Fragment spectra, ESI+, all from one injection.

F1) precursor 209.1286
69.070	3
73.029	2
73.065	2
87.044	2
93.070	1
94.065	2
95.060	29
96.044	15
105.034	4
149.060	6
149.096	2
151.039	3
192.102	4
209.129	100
Ion formula C11H17N2O2+; adduct and structure open. RT = 1.7 min.
Peak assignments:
- 69.070 = C5H9+ loss of C6H8N2O2
- 73.029 = C3H5O2+ loss of C8H12N2
- 73.065 = C4H9O+ loss of C7H8N2O
- 87.044 = C4H7O2+ loss of C7H10N2
- 93.070 = C7H9+ loss of C4H8N2O2
- 94.065 = C6H8N+ loss of C5H9NO2
- 95.060 = C5H7N2+ loss of C6H10O2
- 96.044 = C5H6NO+ loss of C6H11NO
- 105.034 = C7H5O+ loss of C4H12N2O
- 149.060 = C9H9O2+ loss of C2H8N2
- 149.096 = C10H13O+ loss of CH4N2O
- 192.102 = C11H14NO2+ loss of NH3
- 209.129 = precursor

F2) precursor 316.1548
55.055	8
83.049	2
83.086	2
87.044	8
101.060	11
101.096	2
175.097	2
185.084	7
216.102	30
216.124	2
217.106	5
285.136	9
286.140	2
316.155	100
Ion formula C18H22NO4+; adduct and structure open. RT = 1.7 min.
Peak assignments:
- 55.055 = C4H7+
- 83.049 = C5H7O+
- 83.086 = C6H11+
- 87.044 = C4H7O2+
- 101.060 = C5H9O2+
- 101.096 = C6H13O+
- 175.097 = C8H15O4+ loss of C10H7N
- 185.084 = C12H11NO+•
- 216.102 = C13H14NO2+ loss of C5H8O2
- 216.124 = C10H18NO4+ loss of C8H4
- 285.136 = C17H19NO3+•
- 316.155 = precursor

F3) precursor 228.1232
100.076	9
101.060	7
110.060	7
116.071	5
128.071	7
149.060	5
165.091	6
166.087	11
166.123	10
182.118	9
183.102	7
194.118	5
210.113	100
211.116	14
C11H18NO4+; most likely C11H17NO4 as [M+H]+. No structure assigned. RT = 1.7 min.
Peak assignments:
- 100.076 = C5H10NO+ loss of C6H8O3
- 101.060 = C5H9O2+ loss of C6H9NO2
- 110.060 = C6H8NO+ loss of C5H10O3
- 116.071 = C5H10NO2+ loss of C6H8O2
- 128.071 = C6H10NO2+ loss of C5H8O2
- 149.060 = C9H9O2+ loss of C2H9NO2
- 165.091 = C10H13O2+ loss of CH5NO2
- 166.087 = C9H12NO2+ loss of C2H6O2
- 166.123 = C10H16NO+ loss of CH2O3
- 182.118 = C10H16NO2+ loss of CH2O2
- 183.102 = C10H15O3+ loss of CH3NO
- 210.113 = C11H16NO3+ loss of H2O

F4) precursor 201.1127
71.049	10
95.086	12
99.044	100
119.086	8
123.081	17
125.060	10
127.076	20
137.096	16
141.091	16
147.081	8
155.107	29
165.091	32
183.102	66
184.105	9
C10H17O4+; most likely C10H16O4 as [M+H]+. No structure assigned. RT = 1.7 min.
Chance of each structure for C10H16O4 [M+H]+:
- 31% 6,9-dioxo-decanoic acid, CC(=O)CCC(=O)CCCCC(=O)O
- 69% other
Peak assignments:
- 71.049 = C4H7O+ loss of C6H10O3
- 95.086 = C7H11+ loss of C3H6O4
- 99.044 = C5H7O2+ loss of C5H10O2
- 119.086 = C9H11+ loss of CH6O4
- 123.081 = C8H11O+ loss of C2H6O3
- 125.060 = C7H9O2+ loss of C3H8O2
- 127.076 = C7H11O2+ loss of C3H6O2
- 137.096 = C9H13O+ loss of CH2O2 + H2O
- 141.091 = C8H13O2+ loss of C2H4O2
- 147.081 = C10H11O+ loss of 3 H2O
- 155.107 = C9H15O2+ loss of CH2O2
- 165.091 = C10H13O2+ loss of 2 H2O
- 183.102 = C10H15O3+ loss of H2O

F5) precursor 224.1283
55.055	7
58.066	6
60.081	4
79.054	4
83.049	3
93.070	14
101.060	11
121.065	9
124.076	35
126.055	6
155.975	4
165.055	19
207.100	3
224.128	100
Ion formula C12H18NO3+; adduct and structure open. RT = 1.8 min.
Peak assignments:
- 55.055 = C4H7+ loss of C8H11NO3
- 58.066 = C3H8N+ loss of C9H10O3
- 60.081 = C3H10N+ loss of C9H8O3
- 79.054 = C6H7+ loss of C6H11NO3
- 83.049 = C5H7O+ loss of C7H11NO2
- 93.070 = C7H9+ loss of C5H9NO3
- 101.060 = C5H9O2+ loss of C7H9NO
- 121.065 = C8H9O+ loss of C4H9NO2
- 124.076 = C7H10NO+ loss of C5H8O2
- 126.055 = C6H8NO2+ loss of C6H10O
- 165.055 = C9H9O3+ loss of C3H9N
- 224.128 = precursor

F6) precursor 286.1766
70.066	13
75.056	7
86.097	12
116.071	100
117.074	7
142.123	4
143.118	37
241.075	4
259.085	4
C13H24N3O4+; most likely C13H23N3O4 as [M+H]+. No structure assigned. Class: Carboxylic acids and derivatives. RT = 1.8 min.
Chance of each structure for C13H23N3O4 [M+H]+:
- 51% Ala-Val-Pro, CC(N)C(=O)NC(C(=O)N1CCCC1C(=O)O)C(C)C
- 4% Val-Ala-Pro, CC(NC(=O)C(N)C(C)C)C(=O)N1CCCC1C(=O)O
- 4% CC(C)CC(N)C(=O)NCC(=O)N1CCCC1C(=O)O
- 41% other
Peak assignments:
- 70.066 = C4H8N+
- 75.056 = C2H7N2O+
- 86.097 = C5H12N+
- 116.071 = C5H10NO2+ loss of C8H14N2O2
- 142.123 = C8H16NO+ loss of C5H8N2O3
- 143.118 = C7H15N2O+ loss of C6H9NO3

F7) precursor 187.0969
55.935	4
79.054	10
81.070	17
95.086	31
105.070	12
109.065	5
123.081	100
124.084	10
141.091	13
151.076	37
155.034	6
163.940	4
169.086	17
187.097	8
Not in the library, but it fragments like Azelaic acid (O=C(O)CCCCCCCC(=O)O) offset by -2.0157 = -H2. That gives C9H14O4 ([M+H]+). The link is tentative. RT = 1.8 min.
Peak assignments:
- 79.054 = C6H7+ loss of C3H8O4
- 81.070 = C6H9+ loss of C3H6O4
- 95.086 = C7H11+ loss of C2H4O4
- 105.070 = C8H9+ loss of CH6O4
- 109.065 = C7H9O+ loss of C2H6O3
- 123.081 = C8H11O+ loss of CH2O2 + H2O
- 141.091 = C8H13O2+ loss of CH2O2
- 151.076 = C9H11O2+ loss of 2 H2O
- 169.086 = C9H13O3+ loss of H2O
- 187.097 = precursor

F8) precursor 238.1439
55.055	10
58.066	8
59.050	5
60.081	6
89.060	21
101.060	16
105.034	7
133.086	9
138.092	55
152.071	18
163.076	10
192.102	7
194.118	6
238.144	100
Ion formula C13H20NO3+; adduct and structure open. RT = 1.8 min.
Peak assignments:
- 55.055 = C4H7+ loss of C9H13NO3
- 58.066 = C3H8N+ loss of C10H12O3
- 59.050 = C3H7O+ loss of C10H13NO2
- 60.081 = C3H10N+ loss of C10H10O3
- 101.060 = C5H9O2+ loss of C8H11NO
- 105.034 = C7H5O+ loss of C6H15NO2
- 138.092 = C8H12NO+ loss of C5H8O2
- 152.071 = C8H10NO2+ loss of C5H10O
- 163.076 = C10H11O2+ loss of C3H9NO
- 192.102 = C11H14NO2+ loss of C2H6O
- 194.118 = C11H16NO2+ loss of C2H4O
- 238.144 = precursor

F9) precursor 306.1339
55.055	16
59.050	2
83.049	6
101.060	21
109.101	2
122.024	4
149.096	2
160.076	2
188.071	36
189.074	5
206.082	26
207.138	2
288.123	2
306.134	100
Tentative composition C16H20NO5+. RT = 1.8 min.
Peak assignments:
- 55.055 = C4H7+
- 59.050 = C3H7O+
- 83.049 = C5H7O+
- 101.060 = C5H9O2+
- 109.101 = C8H13+ loss of C8H7NO5
- 122.024 = C6H4NO2+ loss of C10H16O3
- 149.096 = C10H13O+ loss of C6H7NO4
- 160.076 = C10H10NO+ loss of C6H10O4
- 188.071 = C11H10NO2+ loss of C5H10O3
- 206.082 = C11H12NO3+ loss of C5H8O2
- 207.138 = C13H19O2+ loss of C3HNO3
- 288.123 = C16H18NO4+ loss of H2O
- 306.134 = precursor

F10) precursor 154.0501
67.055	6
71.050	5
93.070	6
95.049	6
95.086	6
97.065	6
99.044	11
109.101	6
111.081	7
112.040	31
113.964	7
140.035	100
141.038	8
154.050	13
C7H8NO3+; most likely C7H7NO3 as [M+H]+. No structure assigned. RT = 1.8 min.
Peak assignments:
- 67.055 = C5H7+ loss of C2HNO3
- 71.050 = C4H7O+ loss of C3HNO2
- 95.049 = C6H7O+ loss of CHNO2
- 99.044 = C5H7O2+ loss of C2HNO
- 112.040 = C5H6NO2+ loss of C2H2O
- 140.035 = C6H6NO3+ loss of CH2
- 154.050 = precursor

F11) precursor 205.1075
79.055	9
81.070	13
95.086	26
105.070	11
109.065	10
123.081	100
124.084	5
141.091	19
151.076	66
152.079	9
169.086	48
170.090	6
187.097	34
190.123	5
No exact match. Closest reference: Hydroxysebacic acid, O=C(O)CCCCCCC(O)CC(=O)O ([M+H]+ 219.1227), shifted by -14.0157 (-CH2). That gives C9H16O5 ([M+H]+). The scaffold is a hypothesis. RT = 1.8 min.
Peak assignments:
- 79.055 = C6H7+ loss of C3H10O5
- 81.070 = C6H9+ loss of C3H8O5
- 95.086 = C7H11+ loss of C2H6O5
- 105.070 = C8H9+ loss of CH8O5
- 109.065 = C7H9O+ loss of C2H8O4
- 123.081 = C8H11O+ loss of CH6O4
- 141.091 = C8H13O2+ loss of CH2O2 + H2O
- 151.076 = C9H11O2+ loss of 3 H2O
- 169.086 = C9H13O3+ loss of 2 H2O
- 187.097 = C9H15O4+ loss of H2O

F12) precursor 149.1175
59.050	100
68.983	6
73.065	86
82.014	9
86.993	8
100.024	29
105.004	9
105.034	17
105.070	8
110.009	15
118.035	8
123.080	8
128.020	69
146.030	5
C7H17O3+; most likely C7H16O3 as [M+H]+. No structure assigned. RT = 1.9 min.
Peak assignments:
- 59.050 = C3H7O+ loss of C4H10O2
- 73.065 = C4H9O+ loss of C3H8O2

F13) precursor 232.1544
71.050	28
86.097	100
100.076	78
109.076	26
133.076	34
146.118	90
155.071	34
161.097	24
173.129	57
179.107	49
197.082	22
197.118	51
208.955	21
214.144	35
Ion formula C11H22NO4+; adduct and structure open. RT = 1.9 min.
Peak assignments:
- 71.050 = C4H7O+ loss of C7H15NO3
- 86.097 = C5H12N+ loss of C6H10O4
- 100.076 = C5H10NO+ loss of C6H12O3
- 146.118 = C7H16NO2+ loss of C4H6O2
- 155.071 = C8H11O3+ loss of C3H11NO
- 161.097 = C11H13O+ loss of H9NO3
- 179.107 = C11H15O2+ loss of 2 H2O + NH3
- 197.118 = C11H17O3+ loss of H2O + NH3
- 214.144 = C11H20NO3+ loss of H2O

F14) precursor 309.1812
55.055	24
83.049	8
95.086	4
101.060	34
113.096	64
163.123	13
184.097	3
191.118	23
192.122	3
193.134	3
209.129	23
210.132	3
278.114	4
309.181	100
Ion formula C16H25N2O4+; adduct and structure open. RT = 1.9 min.
Peak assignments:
- 55.055 = C4H7+
- 83.049 = C5H7O+
- 95.086 = C7H11+
- 101.060 = C5H9O2+
- 113.096 = C7H13O+ loss of C9H12N2O3
- 163.123 = C10H15N2+ loss of C6H10O4
- 184.097 = C9H14NO3+ loss of C7H11NO
- 191.118 = C11H15N2O+ loss of C5H10O3
- 193.134 = C11H17N2O+ loss of C5H8O3
- 209.129 = C11H17N2O2+ loss of C5H8O2
- 309.181 = precursor

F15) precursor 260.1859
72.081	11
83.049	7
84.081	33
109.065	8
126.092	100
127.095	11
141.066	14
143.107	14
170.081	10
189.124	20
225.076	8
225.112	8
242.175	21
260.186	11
Ion formula C13H26NO4+; adduct and structure open. RT = 1.9 min.
Peak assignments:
- 72.081 = C4H10N+ loss of C9H16O4
- 83.049 = C5H7O+ loss of C8H19NO3
- 84.081 = C5H10N+ loss of C8H16O4
- 109.065 = C7H9O+ loss of C6H17NO3
- 126.092 = C7H12NO+ loss of C6H14O3
- 143.107 = C8H15O2+ loss of C5H11NO2
- 242.175 = C13H24NO3+ loss of H2O
- 260.186 = precursor

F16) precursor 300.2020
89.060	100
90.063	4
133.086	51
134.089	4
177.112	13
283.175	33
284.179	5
Best structure, with high confidence: Hexaethylene glycol, OCCOCCOCCOCCOCCOCCO (C12H26O7, [M+NH4]+). RT = 1.9 min.
Chance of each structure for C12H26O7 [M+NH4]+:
- 94% Hexaethylene glycol, OCCOCCOCCOCCOCCOCCO
- 6% other
Peak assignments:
- 89.060 = C4H9O2+ (*CCOCCO)
- 133.086 = C6H13O3+ (*CCOCCOCCO)
- 283.175 = C12H27O7+ loss of NH3

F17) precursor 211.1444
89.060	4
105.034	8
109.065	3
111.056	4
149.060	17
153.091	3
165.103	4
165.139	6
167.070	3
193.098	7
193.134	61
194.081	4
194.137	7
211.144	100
Ion formula C11H19N2O2+; adduct and structure open. RT = 1.9 min.
Peak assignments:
- 105.034 = C7H5O+ loss of C4H14N2O
- 109.065 = C7H9O+ loss of C4H10N2O
- 111.056 = C5H7N2O+ loss of C6H12O
- 153.091 = C9H13O2+ loss of C2H6N2
- 165.103 = C9H13N2O+ loss of C2H6O
- 165.139 = C10H17N2+ loss of CH2O2
- 193.134 = C11H17N2O+ loss of H2O
- 211.144 = precursor

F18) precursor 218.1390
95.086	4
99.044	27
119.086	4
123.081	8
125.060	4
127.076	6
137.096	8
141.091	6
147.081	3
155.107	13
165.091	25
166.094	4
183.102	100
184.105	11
C10H20NO4+; most likely C10H16O4 as [M+NH4]+. No structure assigned. RT = 1.9 min.
Chance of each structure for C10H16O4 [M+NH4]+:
- 18% 6,9-dioxo-decanoic acid, CC(=O)CCC(=O)CCCCC(=O)O
- 82% other
Peak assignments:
- 99.044 = C5H7O2+ loss of C5H13NO2
- 119.086 = C9H11+ loss of CH9NO4
- 123.081 = C8H11O+ loss of C2H9NO3
- 125.060 = C7H9O2+ loss of C3H11NO2
- 127.076 = C7H11O2+ loss of C3H9NO2
- 137.096 = C9H13O+ loss of CH7NO3
- 141.091 = C8H13O2+ loss of C2H7NO2
- 155.107 = C9H15O2+ loss of CH5NO2
- 165.091 = C10H13O2+ loss of 2 H2O + NH3
- 183.102 = C10H15O3+ loss of H2O + NH3

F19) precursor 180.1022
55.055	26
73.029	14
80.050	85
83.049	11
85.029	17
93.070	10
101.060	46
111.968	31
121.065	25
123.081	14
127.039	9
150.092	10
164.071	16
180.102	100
Ion formula C10H14NO2+; adduct and structure open. RT = 1.9 min.
Chance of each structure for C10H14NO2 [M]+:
- 12% carboxybutylpyridinium, O=C(O)CCCC[n+]1ccccc1
- 88% other
Peak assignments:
- 55.055 = C4H7+ loss of C6H7NO2
- 73.029 = C3H5O2+ loss of C7H9N
- 80.050 = C5H6N+ loss of C5H8O2
- 83.049 = C5H7O+ loss of C5H7NO
- 85.029 = C4H5O2+ loss of C6H9N
- 93.070 = C7H9+ loss of C3H5NO2
- 101.060 = C5H9O2+ loss of C5H5N
- 121.065 = C8H9O+ loss of C2H5NO
- 123.081 = C8H11O+ loss of C2H3NO
- 150.092 = C9H12NO+ loss of CH2O
- 164.071 = C9H10NO2+ loss of CH4
- 180.102 = precursor

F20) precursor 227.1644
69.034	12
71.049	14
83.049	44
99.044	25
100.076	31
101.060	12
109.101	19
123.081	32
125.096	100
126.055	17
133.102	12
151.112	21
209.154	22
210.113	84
C13H23O3+; most likely C13H22O3 as [M+H]+. No structure assigned. RT = 1.9 min.
Chance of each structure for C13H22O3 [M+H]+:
- 23% CC1=CC(O)CC(C)(C)C1(O)C=CC(C)O
- 77% other
Peak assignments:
- 69.034 = C4H5O+ loss of C9H18O2
- 71.049 = C4H7O+ loss of C9H16O2
- 83.049 = C5H7O+ loss of C8H16O2
- 99.044 = C5H7O2+ loss of C8H16O
- 101.060 = C5H9O2+ loss of C8H14O
- 109.101 = C8H13+ loss of C5H10O3
- 123.081 = C8H11O+ loss of C5H12O2
- 125.096 = C8H13O+ loss of C5H10O2
- 133.102 = C10H13+ loss of C3H10O3
- 151.112 = C10H15O+ loss of C3H8O2
- 209.154 = C13H21O2+ loss of H2O

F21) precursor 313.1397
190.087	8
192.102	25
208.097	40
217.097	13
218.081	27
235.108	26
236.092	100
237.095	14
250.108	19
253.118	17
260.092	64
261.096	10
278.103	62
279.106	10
C14H21N2O6+; most likely C14H20N2O6 as [M+H]+. No structure assigned. RT = 2.0 min.
Peak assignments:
- 190.087 = C11H12NO2+ loss of C3H9NO4
- 192.102 = C11H14NO2+ loss of C3H7NO4
- 208.097 = C11H14NO3+ loss of C3H7NO3
- 217.097 = C12H13N2O2+ loss of C2H8O4
- 218.081 = C12H12NO3+ loss of C2H9NO3
- 235.108 = C12H15N2O3+ loss of C2H6O3
- 236.092 = C12H14NO4+ loss of C2H7NO2
- 250.108 = C13H16NO4+ loss of CH5NO2
- 253.118 = C12H17N2O4+ loss of C2H4O2
- 260.092 = C14H14NO4+ loss of 2 H2O + NH3
- 278.103 = C14H16NO5+ loss of H2O + NH3

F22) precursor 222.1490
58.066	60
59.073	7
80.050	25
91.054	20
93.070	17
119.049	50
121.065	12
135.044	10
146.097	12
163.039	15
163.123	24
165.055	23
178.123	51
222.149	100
Ion formula C13H20NO2+; adduct and structure open. RT = 2.0 min.
Chance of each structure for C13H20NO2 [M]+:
- 15% 8-pyridin-1-ium-1-yloctanoic acid, O=C(O)CCCCCCC[n+]1ccccc1
- 85% other
Peak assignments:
- 58.066 = C3H8N+ loss of C10H12O2
- 80.050 = C5H6N+ loss of C8H14O2
- 91.054 = C7H7+ loss of C6H13NO2
- 93.070 = C7H9+ loss of C6H11NO2
- 119.049 = C8H7O+ loss of C5H13NO
- 121.065 = C8H9O+ loss of C5H11NO
- 135.044 = C8H7O2+ loss of C5H13N
- 146.097 = C10H12N+ loss of C3H8O2
- 178.123 = C11H16NO+ loss of C2H4O
- 222.149 = precursor

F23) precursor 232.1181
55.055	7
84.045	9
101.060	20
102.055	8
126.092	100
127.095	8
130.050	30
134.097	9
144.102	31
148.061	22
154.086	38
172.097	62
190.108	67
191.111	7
C10H18NO5+; most likely C10H17NO5 as [M+H]+. No structure assigned. Class: Carboxylic acids and derivatives. RT = 2.1 min.
Peak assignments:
- 55.055 = C4H7+ loss of C6H11NO5
- 84.045 = C4H6NO+ loss of C6H12O4
- 101.060 = C5H9O2+ loss of C5H9NO3
- 102.055 = C4H8NO2+ loss of C6H10O3
- 126.092 = C7H12NO+ loss of C3H6O4
- 130.050 = C5H8NO3+ loss of C5H10O2
- 134.097 = C9H12N+ loss of CH6O5
- 144.102 = C7H14NO2+ loss of C3H4O3
- 148.061 = C5H10NO4+ loss of C5H8O
- 154.086 = C8H12NO2+ loss of C2H6O3
- 172.097 = C8H14NO3+ loss of C2H4O2
- 190.108 = C8H16NO4+ loss of C2H2O

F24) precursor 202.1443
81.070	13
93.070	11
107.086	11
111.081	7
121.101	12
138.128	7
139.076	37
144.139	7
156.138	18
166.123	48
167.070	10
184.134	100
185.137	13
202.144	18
C10H20NO3+; most likely C10H19NO3 as [M+H]+. No structure assigned. RT = 2.1 min.
Peak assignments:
- 81.070 = C6H9+ loss of C4H11NO3
- 93.070 = C7H9+ loss of C3H11NO3
- 107.086 = C8H11+ loss of C2H9NO3
- 111.081 = C7H11O+ loss of C3H9NO2
- 121.101 = C9H13+ loss of CH7NO3
- 138.128 = C9H16N+ loss of CH2O2 + H2O
- 139.076 = C8H11O2+ loss of C2H9NO
- 144.139 = C8H18NO+ loss of C2H2O2
- 156.138 = C9H18NO+ loss of CH2O2
- 166.123 = C10H16NO+ loss of 2 H2O
- 184.134 = C10H18NO2+ loss of H2O
- 202.144 = precursor

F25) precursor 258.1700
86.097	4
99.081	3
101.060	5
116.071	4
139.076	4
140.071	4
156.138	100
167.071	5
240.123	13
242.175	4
Ion formula C13H24NO4+; adduct and structure open. RT = 2.1 min.
Peak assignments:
- 101.060 = C5H9O2+ loss of C8H15NO2
- 156.138 = C9H18NO+ loss of C4H6O3

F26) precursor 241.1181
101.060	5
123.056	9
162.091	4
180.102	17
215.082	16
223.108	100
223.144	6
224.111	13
Ion formula C11H17N2O4+; adduct and structure open. RT = 2.1 min.
Peak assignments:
- 101.060 = C5H9O2+ loss of C6H8N2O2
- 123.056 = C6H7N2O+ loss of C5H10O3
- 180.102 = C10H14NO2+ loss of CH3NO2
- 223.108 = C11H15N2O3+ loss of H2O

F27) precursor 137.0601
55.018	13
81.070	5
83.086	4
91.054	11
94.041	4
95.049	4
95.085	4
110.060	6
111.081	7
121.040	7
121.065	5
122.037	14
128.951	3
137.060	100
Ion formula C8H9O2+; adduct and structure open. RT = 2.1 min.
Peak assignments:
- 55.018 = C3H3O+ loss of C5H6O
- 81.070 = C6H9+ loss of C2O2
- 91.054 = C7H7+ loss of CH2O2
- 94.041 = C6H6O+•
- 95.049 = C6H7O+ loss of C2H2O
- 122.037 = C7H6O2+•
- 137.060 = precursor

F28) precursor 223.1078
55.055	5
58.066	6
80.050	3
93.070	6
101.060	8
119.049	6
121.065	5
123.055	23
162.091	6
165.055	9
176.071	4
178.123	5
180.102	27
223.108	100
Ion formula C11H15N2O3+; adduct and structure open. Co-elutes with F26, which gives this ion as a fragment: possibly formed in the source. RT = 2.1 min.
Peak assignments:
- 55.055 = C4H7+ loss of C7H8N2O3
- 58.066 = C3H8N+ loss of C8H7NO3
- 80.050 = C5H6N+ loss of C6H9NO3
- 93.070 = C7H9+ loss of C4H6N2O3
- 101.060 = C5H9O2+ loss of C6H6N2O
- 119.049 = C8H7O+ loss of C3H8N2O2
- 121.065 = C8H9O+ loss of C3H6N2O2
- 123.055 = C6H7N2O+ loss of C5H8O2
- 162.091 = C10H12NO+ loss of CH3NO2
- 165.055 = C9H9O3+ loss of C2H6N2
- 176.071 = C10H10NO2+ loss of CH5NO
- 180.102 = C10H14NO2+ loss of HNCO
- 223.108 = precursor

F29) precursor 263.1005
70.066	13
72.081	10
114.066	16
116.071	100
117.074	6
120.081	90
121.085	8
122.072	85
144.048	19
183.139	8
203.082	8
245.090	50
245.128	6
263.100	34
Ion formula C11H16N2NaO4+; adduct and structure open. Another ion of the same compound would help confirm this. RT = 2.1 min.
Peak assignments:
- 70.066 = C4H8N+ loss of C7H8NNaO4
- 72.081 = C4H10N+ loss of C7H6NNaO4
- 116.071 = C5H10NO2+ loss of C6H6NNaO2
- 120.081 = C8H10N+ loss of C3H6NNaO4
- 203.082 = C11H11N2O2+ loss of H5NaO2
- 245.090 = C11H14N2NaO3+ loss of H2O
- 263.100 = precursor

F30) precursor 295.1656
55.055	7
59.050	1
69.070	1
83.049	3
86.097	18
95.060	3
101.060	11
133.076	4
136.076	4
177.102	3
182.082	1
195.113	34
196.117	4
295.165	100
Ion formula C15H23N2O4+; adduct and structure open. RT = 2.1 min.
Peak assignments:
- 55.055 = C4H7+
- 83.049 = C5H7O+
- 86.097 = C5H12N+
- 95.060 = C5H7N2+
- 101.060 = C5H9O2+ loss of C10H14N2O2
- 133.076 = C8H9N2+ loss of C7H14O4
- 136.076 = C8H10NO+ loss of C7H13NO3
- 177.102 = C10H13N2O+ loss of C5H10O3
- 195.113 = C10H15N2O2+ loss of C5H8O2
- 295.165 = precursor

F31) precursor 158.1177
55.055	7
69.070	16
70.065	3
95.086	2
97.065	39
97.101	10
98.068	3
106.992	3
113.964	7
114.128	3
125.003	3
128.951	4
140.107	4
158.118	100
Ion formula C8H16NO2+; adduct and structure open. RT = 2.1 min.
Peak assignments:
- 55.055 = C4H7+ loss of C4H9NO2
- 69.070 = C5H9+ loss of C3H7NO2
- 70.065 = C4H8N+ loss of C4H8O2
- 95.086 = C7H11+ loss of CH5NO2
- 97.065 = C6H9O+ loss of C2H7NO
- 97.101 = C7H13+ loss of CH3NO2
- 114.128 = C7H16N+ loss of CO2
- 140.107 = C8H14NO+ loss of H2O
- 158.118 = precursor

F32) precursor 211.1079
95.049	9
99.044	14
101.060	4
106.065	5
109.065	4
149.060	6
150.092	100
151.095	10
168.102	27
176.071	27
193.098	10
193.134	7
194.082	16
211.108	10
C10H15N2O3+; most likely C10H14N2O3 as [M+H]+. No structure assigned. RT = 2.2 min.
Peak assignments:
- 95.049 = C6H7O+ loss of C4H8N2O2
- 99.044 = C5H7O2+ loss of C5H8N2O
- 101.060 = C5H9O2+ loss of C5H6N2O
- 106.065 = C7H8N+ loss of C3H7NO3
- 149.060 = C9H9O2+ loss of CH6N2O
- 150.092 = C9H12NO+ loss of CH3NO2
- 168.102 = C9H14NO2+ loss of HNCO
- 176.071 = C10H10NO2+ loss of H2O + NH3
- 193.098 = C10H13N2O2+ loss of H2O
- 194.082 = C10H12NO3+ loss of NH3
- 211.108 = precursor

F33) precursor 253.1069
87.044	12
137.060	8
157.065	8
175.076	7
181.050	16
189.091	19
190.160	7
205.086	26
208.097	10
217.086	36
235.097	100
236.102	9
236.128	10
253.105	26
C13H17O5+; most likely C13H16O5 as [M+H]+. No structure assigned. RT = 2.2 min.
Peak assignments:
- 87.044 = C4H7O2+ loss of C9H10O3
- 137.060 = C8H9O2+ loss of C5H8O3
- 157.065 = C11H9O+ loss of C2H8O4
- 175.076 = C11H11O2+ loss of C2H6O3
- 181.050 = C9H9O4+ loss of C4H8O
- 189.091 = C12H13O2+ loss of CH2O2 + H2O
- 205.086 = C12H13O3+ loss of CH4O2
- 217.086 = C13H13O3+ loss of 2 H2O
- 235.097 = C13H15O4+ loss of H2O
- 253.105 = precursor

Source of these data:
Sample origin: Homo sapiens
Mass spectrometer: Q Exactive
Study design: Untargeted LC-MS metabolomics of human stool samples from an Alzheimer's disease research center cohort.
Material: stool
Project: U19 Stanford ADRC Samples
